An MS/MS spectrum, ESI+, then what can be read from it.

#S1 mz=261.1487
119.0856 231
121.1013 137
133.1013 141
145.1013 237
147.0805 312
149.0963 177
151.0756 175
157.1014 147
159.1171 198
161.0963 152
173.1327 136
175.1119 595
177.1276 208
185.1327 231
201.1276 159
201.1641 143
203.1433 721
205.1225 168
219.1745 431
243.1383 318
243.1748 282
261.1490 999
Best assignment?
The ion is C16H21O3+. RT 10.0 min.
Fragment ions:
261.1490 C16H21O3+ (precursor)
243.1383 C16H19O2+
205.1225 C13H17O2+
203.1433 C14H19O+
201.1276 C14H17O+
185.1327 C14H17+
177.1276 C12H17O+
175.1119 C12H15O+
173.1327 C13H17+
161.0963 C11H13O+
159.1171 C12H15+
157.1014 C12H13+
151.0756 C9H11O2+
149.0963 C10H13O+
147.0805 C10H11O+
145.1013 C11H13+
133.1013 C10H13+
119.0856 C9H11+

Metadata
Source given for the study: environmental samples
MS platform: Q Exactive
Study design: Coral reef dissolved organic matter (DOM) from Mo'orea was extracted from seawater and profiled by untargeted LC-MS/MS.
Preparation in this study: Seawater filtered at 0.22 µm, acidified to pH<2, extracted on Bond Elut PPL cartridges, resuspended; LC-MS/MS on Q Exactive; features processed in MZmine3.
Method: Q Exactive LC-MS/MS, PPL extract
Setting: coral reef, Mo'orea
Material: seawater DOM (PPL extract)
Title: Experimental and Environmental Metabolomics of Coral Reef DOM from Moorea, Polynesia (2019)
